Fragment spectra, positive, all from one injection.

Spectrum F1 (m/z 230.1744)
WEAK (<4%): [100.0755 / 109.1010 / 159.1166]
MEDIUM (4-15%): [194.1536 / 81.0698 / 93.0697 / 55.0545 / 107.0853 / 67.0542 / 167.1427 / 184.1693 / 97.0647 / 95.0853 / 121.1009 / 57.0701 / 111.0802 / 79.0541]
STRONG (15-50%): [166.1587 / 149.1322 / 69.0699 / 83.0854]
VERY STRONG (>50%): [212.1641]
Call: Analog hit: Dodecanedioic acid | O=C(O)CCCCCCCCCCC(=O)O | [M+H]+ | delta -0.9840 | +HN -O. 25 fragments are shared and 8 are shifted. Likely C12H23NO3, observed as [M+H]+. Treat the relationship as a lead only. tR 2.5 min.
Annotated peaks: 55.0545 = C4H7+ | 57.0701 = C4H9+ | 67.0542 = C5H7+ | 69.0699 = C5H9+ | 79.0541 = C6H7+ | 81.0698 = C6H9+ | 83.0854 = C6H11+ | 93.0697 = C7H9+ | 95.0853 = C7H11+ | 97.0647 = C6H9O+ | 100.0755 = C5H10NO+ | 107.0853 = C8H11+ | 109.1010 = C8H13+ | 111.0802 = C7H11O+ | 121.1009 = C9H13+ | 149.1322 = C11H17+ | 159.1166 = C12H15+ | 166.1587 = C11H20N+ | 167.1427 = C11H19O+ | 184.1693 = C11H22NO+ | 194.1536 = C12H20NO+ | 212.1641 = C12H22NO2+

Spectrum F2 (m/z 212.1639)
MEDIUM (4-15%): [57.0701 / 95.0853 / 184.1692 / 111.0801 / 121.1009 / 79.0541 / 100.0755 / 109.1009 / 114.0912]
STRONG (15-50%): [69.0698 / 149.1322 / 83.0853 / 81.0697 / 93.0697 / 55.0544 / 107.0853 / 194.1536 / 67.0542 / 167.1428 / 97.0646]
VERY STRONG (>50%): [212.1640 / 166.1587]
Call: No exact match. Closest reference: Dodecanedioic acid, O=C(O)CCCCCCCCCCC(=O)O ([M+H-H2O]+ 213.1485), shifted by -0.9840 (+HN -O). 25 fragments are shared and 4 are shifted. That gives C12H22NO2+. Reads as O replaced by NH (such as acid to amide). Treat the relationship as a lead only. Possibly an in-source product of F1. tR 2.5 min.
Annotated peaks: 55.0544 = C4H7+ | 57.0701 = C4H9+ | 67.0542 = C5H7+ | 69.0698 = C5H9+ | 79.0541 = C6H7+ | 81.0697 = C6H9+ | 83.0853 = C6H11+ | 93.0697 = C7H9+ | 95.0853 = C7H11+ | 97.0646 = C6H9O+ | 107.0853 = C8H11+ | 109.1009 = C8H13+ | 111.0801 = C7H11O+ | 114.0912 = C6H12NO+ | 121.1009 = C9H13+ | 149.1322 = C11H17+ | 166.1587 = C11H20N+ | 167.1428 = C11H19O+ | 212.1640 = precursor

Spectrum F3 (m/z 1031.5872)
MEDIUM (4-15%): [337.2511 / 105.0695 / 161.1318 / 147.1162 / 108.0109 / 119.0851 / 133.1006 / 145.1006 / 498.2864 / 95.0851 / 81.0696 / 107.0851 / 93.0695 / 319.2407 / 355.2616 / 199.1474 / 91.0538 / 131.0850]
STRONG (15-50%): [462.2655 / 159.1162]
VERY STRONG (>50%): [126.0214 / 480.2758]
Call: Ion formula C52H91N2O14S2+; adduct and structure open. Likely class: Steroids and steroid derivatives. tR 2.6 min.
Annotated peaks: 81.0696 = C6H9+ | 91.0538 = C7H7+ | 93.0695 = C7H9+ | 95.0851 = C7H11+ | 105.0695 = C8H9+ | 107.0851 = C8H11+ | 108.0109 = C2H6NO2S+ | 119.0851 = C9H11+ | 126.0214 = C2H8NO3S+ | 131.0850 = C10H11+ | 133.1006 = C10H13+ | 145.1006 = C11H13+ | 147.1162 = C11H15+ | 159.1162 = C12H15+ | 161.1318 = C12H17+ | 199.1474 = C15H19+ | 355.2616 = C24H35O2+ | 462.2655 = C26H40NO4S+
Ranked candidates for C26H45NO7S [2M+H]+: taurohyocholic acid, CC(CCC(=O)NCCS(=O)(=O)O)C1CCC2C3C(O)C(O)C4CC(O)CCC4(C)C3CCC12C: 0.30 | other: 0.70

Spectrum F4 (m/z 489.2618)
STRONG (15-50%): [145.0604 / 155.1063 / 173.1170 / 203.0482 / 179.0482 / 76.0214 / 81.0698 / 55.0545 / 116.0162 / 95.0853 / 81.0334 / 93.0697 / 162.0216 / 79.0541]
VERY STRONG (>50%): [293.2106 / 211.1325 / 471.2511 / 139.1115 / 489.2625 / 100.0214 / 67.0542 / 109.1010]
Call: Best ion formula, uncertain: C23H41N2O7S+. This ion alone may not settle the call. tR 2.6 min.
Annotated peaks: 55.0545 = C4H7+ | 67.0542 = C5H7+ | 76.0214 = C2H6NS+ | 79.0541 = C6H7+ | 81.0334 = C5H5O+ | 81.0698 = C6H9+ | 93.0697 = C7H9+ | 95.0853 = C7H11+ | 100.0214 = C4H6NS+ | 109.1010 = C8H13+ | 116.0162 = C4H6NOS+ | 139.1115 = C9H15O+ | 145.0604 = C5H9N2O3+ | 155.1063 = C9H15O2+ | 162.0216 = C5H8NO3S+ | 173.1170 = C9H17O3+ | 211.1325 = C12H19O3+ | 293.2106 = C18H29O3+ | 471.2511 = C23H39N2O6S+ | 489.2625 = precursor

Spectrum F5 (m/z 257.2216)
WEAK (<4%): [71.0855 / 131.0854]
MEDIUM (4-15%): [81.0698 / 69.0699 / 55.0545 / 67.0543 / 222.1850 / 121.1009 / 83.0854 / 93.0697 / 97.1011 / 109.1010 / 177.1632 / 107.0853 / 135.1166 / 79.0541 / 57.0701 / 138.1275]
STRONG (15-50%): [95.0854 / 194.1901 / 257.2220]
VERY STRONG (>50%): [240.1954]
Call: Likely formula C14H28N2O2 ([M+H]+, ion C14H29N2O2+). Likely class: Fatty Acyls. tR 2.6 min.
Annotated peaks: 55.0545 = C4H7+ | 57.0701 = C4H9+ | 67.0543 = C5H7+ | 69.0699 = C5H9+ | 79.0541 = C6H7+ | 81.0698 = C6H9+ | 83.0854 = C6H11+ | 93.0697 = C7H9+ | 95.0854 = C7H11+ | 97.1011 = C7H13+ | 107.0853 = C8H11+ | 109.1010 = C8H13+ | 121.1009 = C9H13+ | 135.1166 = C10H15+ | 138.1275 = C9H16N+ | 177.1632 = C13H21+ | 194.1901 = C13H24N+ | 222.1850 = C14H24NO+ | 240.1954 = C14H26NO2+ | 257.2220 = precursor
Ranked candidates: tetradecanediamide, NC(=O)CCCCCCCCCCCCC(N)=O as [M+H]+: 0.44 | 13-cyanotridecanoic acid, N#CCCCCCCCCCCCCC(=O)O as [M+NH4]+: 0.07 | other: 0.49

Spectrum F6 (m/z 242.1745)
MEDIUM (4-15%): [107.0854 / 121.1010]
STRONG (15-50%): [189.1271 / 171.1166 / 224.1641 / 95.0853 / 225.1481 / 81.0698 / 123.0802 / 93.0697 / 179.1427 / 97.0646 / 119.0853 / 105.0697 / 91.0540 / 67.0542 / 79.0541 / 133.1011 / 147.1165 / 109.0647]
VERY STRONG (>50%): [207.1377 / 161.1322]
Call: Ion formula C13H24NO3+; adduct and structure open. tR 2.6 min.
Annotated peaks: 67.0542 = C5H7+ | 79.0541 = C6H7+ | 81.0698 = C6H9+ | 91.0540 = C7H7+ | 93.0697 = C7H9+ | 95.0853 = C7H11+ | 97.0646 = C6H9O+ | 105.0697 = C8H9+ | 107.0854 = C8H11+ | 109.0647 = C7H9O+ | 119.0853 = C9H11+ | 121.1010 = C9H13+ | 123.0802 = C8H11O+ | 133.1011 = C10H13+ | 147.1165 = C11H15+ | 161.1322 = C12H17+ | 171.1166 = C13H15+ | 179.1427 = C12H19O+ | 189.1271 = C13H17O+ | 207.1377 = C13H19O2+ | 224.1641 = C13H22NO2+ | 225.1481 = C13H21O3+

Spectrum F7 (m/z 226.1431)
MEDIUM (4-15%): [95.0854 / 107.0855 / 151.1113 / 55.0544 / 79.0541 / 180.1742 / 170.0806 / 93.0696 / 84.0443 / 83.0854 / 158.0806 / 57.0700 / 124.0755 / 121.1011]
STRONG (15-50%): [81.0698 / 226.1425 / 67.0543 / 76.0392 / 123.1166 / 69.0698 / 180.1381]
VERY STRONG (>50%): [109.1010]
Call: Ion formula C12H20NO3+; adduct and structure open. Likely class: Carboxylic acids and derivatives. tR 2.6 min.
Annotated peaks: 55.0544 = C4H7+ | 57.0700 = C4H9+ | 67.0543 = C5H7+ | 69.0698 = C5H9+ | 76.0392 = C2H6NO2+ | 79.0541 = C6H7+ | 81.0698 = C6H9+ | 83.0854 = C6H11+ | 84.0443 = C4H6NO+ | 93.0696 = C7H9+ | 95.0854 = C7H11+ | 107.0855 = C8H11+ | 109.1010 = C8H13+ | 121.1011 = C9H13+ | 123.1166 = C9H15+ | 124.0755 = C7H10NO+ | 151.1113 = C10H15O+ | 158.0806 = C7H12NO3+ | 170.0806 = C8H12NO3+ | 180.1381 = C11H18NO+ | 226.1425 = precursor

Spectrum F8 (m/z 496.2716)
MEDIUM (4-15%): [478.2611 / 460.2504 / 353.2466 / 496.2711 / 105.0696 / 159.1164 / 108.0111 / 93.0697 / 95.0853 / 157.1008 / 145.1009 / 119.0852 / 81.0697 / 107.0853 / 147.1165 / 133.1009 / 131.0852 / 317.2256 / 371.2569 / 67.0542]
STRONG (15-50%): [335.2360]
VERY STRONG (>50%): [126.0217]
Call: Likely formula C26H41NO6S ([M+H]+, ion C26H42NO6S+). Likely class: Steroids and steroid derivatives. tR 2.6 min.
Annotated peaks: 67.0542 = C5H7+ | 81.0697 = C6H9+ | 93.0697 = C7H9+ | 95.0853 = C7H11+ | 105.0696 = C8H9+ | 107.0853 = C8H11+ | 108.0111 = C2H6NO2S+ | 119.0852 = C9H11+ | 126.0217 = C2H8NO3S+ | 131.0852 = C10H11+ | 133.1009 = C10H13+ | 145.1009 = C11H13+ | 147.1165 = C11H15+ | 157.1008 = C12H13+ | 159.1164 = C12H15+ | 317.2256 = C24H29+ | 335.2360 = C24H31O+ | 353.2466 = C24H33O2+ | 371.2569 = C24H35O3+ | 460.2504 = C26H38NO4S+ | 478.2611 = C26H40NO5S+ | 496.2711 = precursor

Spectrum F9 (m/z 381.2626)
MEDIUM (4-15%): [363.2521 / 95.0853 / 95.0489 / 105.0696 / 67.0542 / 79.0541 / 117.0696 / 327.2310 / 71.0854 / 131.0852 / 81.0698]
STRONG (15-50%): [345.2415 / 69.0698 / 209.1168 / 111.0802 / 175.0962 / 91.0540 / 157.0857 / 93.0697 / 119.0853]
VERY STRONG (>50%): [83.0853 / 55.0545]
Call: Ion formula C22H37O5+; adduct and structure open. tR 2.6 min.
Annotated peaks: 55.0545 = C4H7+ | 67.0542 = C5H7+ | 69.0698 = C5H9+ | 71.0854 = C5H11+ | 79.0541 = C6H7+ | 81.0698 = C6H9+ | 83.0853 = C6H11+ | 91.0540 = C7H7+ | 93.0697 = C7H9+ | 95.0489 = C6H7O+ | 95.0853 = C7H11+ | 105.0696 = C8H9+ | 111.0802 = C7H11O+ | 117.0696 = C9H9+ | 119.0853 = C9H11+ | 131.0852 = C10H11+ | 157.0857 = C8H13O3+ | 175.0962 = C8H15O4+ | 209.1168 = C12H17O3+ | 327.2310 = C22H31O2+ | 345.2415 = C22H33O3+ | 363.2521 = C22H35O4+

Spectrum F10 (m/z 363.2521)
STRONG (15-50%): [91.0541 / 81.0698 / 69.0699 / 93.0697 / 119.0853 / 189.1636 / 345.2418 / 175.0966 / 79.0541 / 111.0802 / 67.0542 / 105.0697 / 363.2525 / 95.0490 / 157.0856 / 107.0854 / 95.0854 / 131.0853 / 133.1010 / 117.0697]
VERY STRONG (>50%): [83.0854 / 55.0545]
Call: Ion formula C22H35O4+; adduct and structure open. tR 2.6 min.
Annotated peaks: 55.0545 = C4H7+ | 67.0542 = C5H7+ | 69.0699 = C5H9+ | 79.0541 = C6H7+ | 81.0698 = C6H9+ | 83.0854 = C6H11+ | 91.0541 = C7H7+ | 93.0697 = C7H9+ | 95.0490 = C6H7O+ | 95.0854 = C7H11+ | 105.0697 = C8H9+ | 107.0854 = C8H11+ | 111.0802 = C7H11O+ | 117.0697 = C9H9+ | 119.0853 = C9H11+ | 131.0853 = C10H11+ | 133.1010 = C10H13+ | 157.0856 = C8H13O3+ | 175.0966 = C8H15O4+ | 189.1636 = C14H21+ | 345.2418 = C22H33O3+ | 363.2525 = precursor
Ranked candidates for C22H36O5 [M+H-H2O]+: Dihomo-PGI2, CCCCCC(O)C=CC1C(O)CC2OC(=CCCCCCC(=O)O)CC21: 0.08 | other: 0.92

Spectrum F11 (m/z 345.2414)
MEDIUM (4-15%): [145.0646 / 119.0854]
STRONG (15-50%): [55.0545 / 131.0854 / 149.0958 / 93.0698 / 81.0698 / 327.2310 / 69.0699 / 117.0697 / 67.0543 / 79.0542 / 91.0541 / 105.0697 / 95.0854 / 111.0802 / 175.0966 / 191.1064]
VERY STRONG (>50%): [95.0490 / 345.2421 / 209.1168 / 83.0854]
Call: Ion formula C22H33O3+; adduct and structure open. Possibly an in-source product of F9. tR 2.6 min.
Annotated peaks: 55.0545 = C4H7+ | 67.0543 = C5H7+ | 69.0699 = C5H9+ | 79.0542 = C6H7+ | 81.0698 = C6H9+ | 83.0854 = C6H11+ | 91.0541 = C7H7+ | 93.0698 = C7H9+ | 95.0490 = C6H7O+ | 95.0854 = C7H11+ | 105.0697 = C8H9+ | 111.0802 = C7H11O+ | 117.0697 = C9H9+ | 119.0854 = C9H11+ | 131.0854 = C10H11+ | 145.0646 = C10H9O+ | 149.0958 = C10H13O+ | 191.1064 = C12H15O2+ | 209.1168 = C12H17O3+ | 327.2310 = C22H31O2+ | 345.2421 = precursor

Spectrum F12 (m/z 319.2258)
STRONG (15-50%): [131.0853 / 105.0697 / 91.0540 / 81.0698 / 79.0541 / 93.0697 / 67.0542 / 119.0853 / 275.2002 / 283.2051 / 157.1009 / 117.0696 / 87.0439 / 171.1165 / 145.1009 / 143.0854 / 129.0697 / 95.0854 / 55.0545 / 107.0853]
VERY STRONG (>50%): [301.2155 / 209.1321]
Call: Ion formula C20H31O3+; adduct and structure open. tR 2.6 min.
Annotated peaks: 55.0545 = C4H7+ | 67.0542 = C5H7+ | 79.0541 = C6H7+ | 81.0698 = C6H9+ | 87.0439 = C4H7O2+ | 91.0540 = C7H7+ | 93.0697 = C7H9+ | 95.0854 = C7H11+ | 105.0697 = C8H9+ | 107.0853 = C8H11+ | 117.0696 = C9H9+ | 119.0853 = C9H11+ | 129.0697 = C10H9+ | 131.0853 = C10H11+ | 143.0854 = C11H11+ | 145.1009 = C11H13+ | 157.1009 = C12H13+ | 171.1165 = C13H15+ | 275.2002 = C18H27O2+ | 283.2051 = C20H27O+ | 301.2155 = C20H29O2+

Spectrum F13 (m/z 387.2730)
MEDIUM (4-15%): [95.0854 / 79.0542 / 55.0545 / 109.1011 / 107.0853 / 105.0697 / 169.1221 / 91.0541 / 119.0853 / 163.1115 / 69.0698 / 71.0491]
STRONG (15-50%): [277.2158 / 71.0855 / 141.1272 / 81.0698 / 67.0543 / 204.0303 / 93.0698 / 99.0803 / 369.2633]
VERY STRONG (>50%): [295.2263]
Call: Likely formula C21H38O6 ([M+H]+, ion C21H39O6+). tR 2.7 min.
Annotated peaks: 55.0545 = C4H7+ | 67.0543 = C5H7+ | 69.0698 = C5H9+ | 71.0491 = C4H7O+ | 71.0855 = C5H11+ | 79.0542 = C6H7+ | 81.0698 = C6H9+ | 91.0541 = C7H7+ | 93.0698 = C7H9+ | 95.0854 = C7H11+ | 99.0803 = C6H11O+ | 105.0697 = C8H9+ | 107.0853 = C8H11+ | 109.1011 = C8H13+ | 119.0853 = C9H11+ | 141.1272 = C9H17O+ | 163.1115 = C11H15O+ | 169.1221 = C10H17O2+ | 277.2158 = C18H29O2+ | 295.2263 = C18H31O3+ | 369.2633 = C21H37O5+

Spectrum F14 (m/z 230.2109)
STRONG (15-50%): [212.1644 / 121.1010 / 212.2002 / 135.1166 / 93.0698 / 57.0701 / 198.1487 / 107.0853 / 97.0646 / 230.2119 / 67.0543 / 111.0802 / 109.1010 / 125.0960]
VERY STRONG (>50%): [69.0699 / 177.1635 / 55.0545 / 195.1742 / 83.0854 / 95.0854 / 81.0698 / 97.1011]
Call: Likely formula C13H27NO2 ([M+H]+, ion C13H28NO2+). Likely class: Fatty Acyls. tR 2.7 min.
Annotated peaks: 55.0545 = C4H7+ | 57.0701 = C4H9+ | 67.0543 = C5H7+ | 69.0699 = C5H9+ | 81.0698 = C6H9+ | 83.0854 = C6H11+ | 93.0698 = C7H9+ | 95.0854 = C7H11+ | 97.0646 = C6H9O+ | 97.1011 = C7H13+ | 107.0853 = C8H11+ | 109.1010 = C8H13+ | 111.0802 = C7H11O+ | 121.1010 = C9H13+ | 125.0960 = C8H13O+ | 135.1166 = C10H15+ | 177.1635 = C13H21+ | 195.1742 = C13H23O+ | 212.2002 = C13H26NO+ | 230.2119 = precursor
Ranked candidates for C13H27NO2 [M+H]+: NC(=O)CCCCCCCCCCCCO (in silico): 0.07 | 13-amino-tridecanoic acid, NCCCCCCCCCCCCC(=O)O: 0.05 | 12-aminotridecanoic acid, CC(N)CCCCCCCCCCC(=O)O: 0.05 | other: 0.83

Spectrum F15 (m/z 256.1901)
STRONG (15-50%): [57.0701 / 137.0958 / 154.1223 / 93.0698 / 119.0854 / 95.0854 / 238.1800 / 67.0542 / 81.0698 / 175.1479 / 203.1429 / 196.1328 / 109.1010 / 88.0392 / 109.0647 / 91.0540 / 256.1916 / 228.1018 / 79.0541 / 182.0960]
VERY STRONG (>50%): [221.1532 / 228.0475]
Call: Ion formula C14H26NO3+; adduct and structure open. tR 2.7 min.
Annotated peaks: 57.0701 = C4H9+ | 67.0542 = C5H7+ | 79.0541 = C6H7+ | 81.0698 = C6H9+ | 91.0540 = C7H7+ | 93.0698 = C7H9+ | 95.0854 = C7H11+ | 109.0647 = C7H9O+ | 109.1010 = C8H13+ | 119.0854 = C9H11+ | 137.0958 = C9H13O+ | 154.1223 = C9H16NO+ | 175.1479 = C13H19+ | 196.1328 = C11H18NO2+ | 203.1429 = C14H19O+ | 221.1532 = C14H21O2+ | 238.1800 = C14H24NO2+ | 256.1916 = precursor

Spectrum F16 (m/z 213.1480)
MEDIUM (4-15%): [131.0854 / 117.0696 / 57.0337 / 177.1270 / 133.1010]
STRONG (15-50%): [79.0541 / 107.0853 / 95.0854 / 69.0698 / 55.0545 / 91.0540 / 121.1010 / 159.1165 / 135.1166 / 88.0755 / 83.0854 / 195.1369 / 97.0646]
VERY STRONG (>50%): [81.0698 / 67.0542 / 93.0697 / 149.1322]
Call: Ion formula C12H21O3+; adduct and structure open. tR 2.7 min.
Annotated peaks: 55.0545 = C4H7+ | 57.0337 = C3H5O+ | 67.0542 = C5H7+ | 69.0698 = C5H9+ | 79.0541 = C6H7+ | 81.0698 = C6H9+ | 83.0854 = C6H11+ | 91.0540 = C7H7+ | 93.0697 = C7H9+ | 95.0854 = C7H11+ | 97.0646 = C6H9O+ | 107.0853 = C8H11+ | 117.0696 = C9H9+ | 121.1010 = C9H13+ | 131.0854 = C10H11+ | 133.1010 = C10H13+ | 135.1166 = C10H15+ | 149.1322 = C11H17+ | 159.1165 = C12H15+ | 177.1270 = C12H17O+ | 195.1369 = C12H19O2+

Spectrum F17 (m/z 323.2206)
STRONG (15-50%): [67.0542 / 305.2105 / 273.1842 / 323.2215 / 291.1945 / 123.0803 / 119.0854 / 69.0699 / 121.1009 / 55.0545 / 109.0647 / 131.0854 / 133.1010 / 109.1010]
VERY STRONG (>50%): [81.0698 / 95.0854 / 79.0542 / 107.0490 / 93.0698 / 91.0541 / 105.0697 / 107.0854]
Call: Ion formula C19H31O4+; adduct and structure open. tR 2.7 min.
Annotated peaks: 55.0545 = C4H7+ | 67.0542 = C5H7+ | 69.0699 = C5H9+ | 79.0542 = C6H7+ | 81.0698 = C6H9+ | 91.0541 = C7H7+ | 93.0698 = C7H9+ | 95.0854 = C7H11+ | 105.0697 = C8H9+ | 107.0490 = C7H7O+ | 107.0854 = C8H11+ | 109.0647 = C7H9O+ | 109.1010 = C8H13+ | 119.0854 = C9H11+ | 121.1009 = C9H13+ | 123.0803 = C8H11O+ | 131.0854 = C10H11+ | 133.1010 = C10H13+ | 273.1842 = C18H25O2+ | 291.1945 = C18H27O3+ | 305.2105 = C19H29O3+ | 323.2215 = precursor

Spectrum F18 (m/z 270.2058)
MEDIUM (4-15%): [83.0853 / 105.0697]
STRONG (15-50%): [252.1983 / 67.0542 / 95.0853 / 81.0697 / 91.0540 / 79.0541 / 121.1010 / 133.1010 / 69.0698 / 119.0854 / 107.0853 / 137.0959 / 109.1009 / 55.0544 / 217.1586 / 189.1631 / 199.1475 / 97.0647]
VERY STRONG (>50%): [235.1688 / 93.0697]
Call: Likely formula C15H24O3 ([M+NH4]+, ion C15H28NO3+). tR 2.7 min.
Annotated peaks: 55.0544 = C4H7+ | 67.0542 = C5H7+ | 69.0698 = C5H9+ | 79.0541 = C6H7+ | 81.0697 = C6H9+ | 83.0853 = C6H11+ | 91.0540 = C7H7+ | 93.0697 = C7H9+ | 95.0853 = C7H11+ | 97.0647 = C6H9O+ | 105.0697 = C8H9+ | 107.0853 = C8H11+ | 109.1009 = C8H13+ | 119.0854 = C9H11+ | 121.1010 = C9H13+ | 133.1010 = C10H13+ | 137.0959 = C9H13O+ | 189.1631 = C14H21+ | 199.1475 = C15H19+ | 217.1586 = C15H21O+ | 235.1688 = C15H23O2+

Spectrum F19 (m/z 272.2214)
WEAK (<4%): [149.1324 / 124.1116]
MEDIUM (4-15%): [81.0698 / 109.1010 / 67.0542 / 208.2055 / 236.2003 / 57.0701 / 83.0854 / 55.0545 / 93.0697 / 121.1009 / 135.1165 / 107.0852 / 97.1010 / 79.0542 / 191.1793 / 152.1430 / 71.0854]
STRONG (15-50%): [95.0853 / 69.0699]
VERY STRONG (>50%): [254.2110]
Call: Likely formula C15H29NO3 ([M+H]+, ion C15H30NO3+). tR 2.8 min.
Annotated peaks: 55.0545 = C4H7+ | 57.0701 = C4H9+ | 67.0542 = C5H7+ | 69.0699 = C5H9+ | 71.0854 = C5H11+ | 79.0542 = C6H7+ | 81.0698 = C6H9+ | 83.0854 = C6H11+ | 93.0697 = C7H9+ | 95.0853 = C7H11+ | 97.1010 = C7H13+ | 107.0852 = C8H11+ | 109.1010 = C8H13+ | 121.1009 = C9H13+ | 135.1165 = C10H15+ | 152.1430 = C10H18N+ | 191.1793 = C14H23+ | 208.2055 = C14H26N+ | 236.2003 = C15H26NO+ | 254.2110 = C15H28NO2+
Ranked candidates for C15H29NO3 [M+H]+: 15-amino-15-oxopentadecanoic acid, NC(=O)CCCCCCCCCCCCCC(=O)O (in silico): 0.16 | other: 0.84

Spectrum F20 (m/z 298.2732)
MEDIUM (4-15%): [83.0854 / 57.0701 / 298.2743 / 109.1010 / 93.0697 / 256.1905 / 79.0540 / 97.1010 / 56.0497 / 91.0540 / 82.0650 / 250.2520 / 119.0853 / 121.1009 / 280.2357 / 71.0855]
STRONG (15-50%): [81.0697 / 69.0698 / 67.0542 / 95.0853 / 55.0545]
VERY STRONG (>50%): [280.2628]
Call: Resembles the [M+H]+ spectrum of SPB 17:1;O2 (m/z 286.2741); the precursor differs by +C. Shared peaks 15, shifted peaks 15. Likely C18H35NO2, observed as [M+H]+. Treat the relationship as a lead only. tR 2.8 min.
Annotated peaks: 55.0545 = C4H7+ | 56.0497 = C3H6N+ | 57.0701 = C4H9+ | 67.0542 = C5H7+ | 69.0698 = C5H9+ | 71.0855 = C5H11+ | 79.0540 = C6H7+ | 81.0697 = C6H9+ | 82.0650 = C5H8N+ | 83.0854 = C6H11+ | 91.0540 = C7H7+ | 93.0697 = C7H9+ | 95.0853 = C7H11+ | 97.1010 = C7H13+ | 109.1010 = C8H13+ | 119.0853 = C9H11+ | 121.1009 = C9H13+ | 250.2520 = C17H32N+ | 280.2628 = C18H34NO+ | 298.2743 = precursor

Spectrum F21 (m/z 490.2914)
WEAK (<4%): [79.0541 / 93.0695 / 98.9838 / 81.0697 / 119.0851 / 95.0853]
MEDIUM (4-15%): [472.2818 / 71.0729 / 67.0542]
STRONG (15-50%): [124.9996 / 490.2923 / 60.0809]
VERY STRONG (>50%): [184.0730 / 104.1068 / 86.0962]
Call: lysophosphatidylcholine; LPC 16:3; C24H44NO7P; [M+H]+. The chain is known only by its carbons and double bonds. tR 2.8 min.
Annotated peaks: 60.0809 = C3H10N+ | 67.0542 = C5H7+ | 86.0962 = C5H12N+ | 104.1068 = C5H14NO+ | 124.9996 = C2H6O4P+ | 184.0730 = C5H15NO4P+ | 472.2818 = C24H43NO6P+ | 490.2923 = precursor

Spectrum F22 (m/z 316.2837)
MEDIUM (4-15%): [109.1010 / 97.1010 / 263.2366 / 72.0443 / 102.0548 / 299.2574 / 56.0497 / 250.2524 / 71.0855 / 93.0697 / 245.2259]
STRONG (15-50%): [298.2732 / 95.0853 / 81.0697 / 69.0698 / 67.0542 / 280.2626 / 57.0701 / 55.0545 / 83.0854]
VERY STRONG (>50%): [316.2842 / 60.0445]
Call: Likely formula C18H37NO3 ([M+H]+, ion C18H38NO3+). tR 2.8 min.
Annotated peaks: 55.0545 = C4H7+ | 56.0497 = C3H6N+ | 57.0701 = C4H9+ | 60.0445 = C2H6NO+ | 67.0542 = C5H7+ | 69.0698 = C5H9+ | 71.0855 = C5H11+ | 72.0443 = C3H6NO+ | 81.0697 = C6H9+ | 83.0854 = C6H11+ | 93.0697 = C7H9+ | 95.0853 = C7H11+ | 97.1010 = C7H13+ | 102.0548 = C4H8NO2+ | 109.1010 = C8H13+ | 245.2259 = C18H29+ | 250.2524 = C17H32N+ | 263.2366 = C18H31O+ | 280.2626 = C18H34NO+ | 298.2732 = C18H36NO2+ | 299.2574 = C18H35O3+ | 316.2842 = precursor

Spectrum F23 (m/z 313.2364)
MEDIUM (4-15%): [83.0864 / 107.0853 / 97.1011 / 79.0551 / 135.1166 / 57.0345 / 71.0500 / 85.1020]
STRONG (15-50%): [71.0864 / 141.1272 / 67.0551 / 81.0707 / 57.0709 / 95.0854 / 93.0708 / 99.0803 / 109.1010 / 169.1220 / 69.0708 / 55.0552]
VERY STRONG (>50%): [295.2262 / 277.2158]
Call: Ion formula C18H33O4+; adduct and structure open. tR 2.9 min.
Annotated peaks: 71.0500 = C4H7O+ | 71.0864 = C5H11+ | 83.0864 = C6H11+ | 95.0854 = C7H11+ | 97.1011 = C7H13+ | 99.0803 = C6H11O+ | 107.0853 = C8H11+ | 109.1010 = C8H13+ | 135.1166 = C10H15+ | 141.1272 = C9H17O+ | 169.1220 = C10H17O2+ | 277.2158 = C18H29O2+ | 295.2262 = C18H31O3+

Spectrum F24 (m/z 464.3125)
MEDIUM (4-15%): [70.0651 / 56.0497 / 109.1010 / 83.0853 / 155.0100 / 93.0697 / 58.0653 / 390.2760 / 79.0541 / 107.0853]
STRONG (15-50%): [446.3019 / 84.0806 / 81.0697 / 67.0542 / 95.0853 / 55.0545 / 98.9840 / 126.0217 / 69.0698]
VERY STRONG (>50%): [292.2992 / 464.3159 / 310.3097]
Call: Tentative: LPE O-18:2 (C23H46NO6P, [M+H]+). Double-bond position and branching are not determined. tR 3.0 min.
Annotated peaks: 70.0651 = C4H8N+ | 79.0541 = C6H7+ | 81.0697 = C6H9+ | 83.0853 = C6H11+ | 84.0806 = C5H10N+ | 93.0697 = C7H9+ | 95.0853 = C7H11+ | 98.9840 = H4O4P+ | 107.0853 = C8H11+ | 109.1010 = C8H13+ | 155.0100 = C3H8O5P+ | 292.2992 = C20H38N+ | 310.3097 = C20H40NO+ | 390.2760 = C20H41NO4P+ | 446.3019 = C23H45NO5P+ | 464.3159 = precursor

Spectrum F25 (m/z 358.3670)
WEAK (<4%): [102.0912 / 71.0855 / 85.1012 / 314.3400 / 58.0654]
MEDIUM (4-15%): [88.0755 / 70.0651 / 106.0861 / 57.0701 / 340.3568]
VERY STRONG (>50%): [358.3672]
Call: Ion formula C22H48NO2+; adduct and structure open. tR 3.0 min.
Annotated peaks: 57.0701 = C4H9+ | 71.0855 = C5H11+ | 85.1012 = C6H13+ | 340.3568 = C22H46NO+ | 358.3672 = precursor

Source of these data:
Sample origin: Mus musculus
Mass spectrometer: Q Exactive
Study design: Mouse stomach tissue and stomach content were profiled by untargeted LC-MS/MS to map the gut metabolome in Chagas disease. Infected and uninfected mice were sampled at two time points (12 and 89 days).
Health: uninfected
Time: 12 days
Method: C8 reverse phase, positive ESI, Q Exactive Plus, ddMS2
Stomach position: right
Material: stomach tissue
Title: Mice GIMap Stomach Positive
Repository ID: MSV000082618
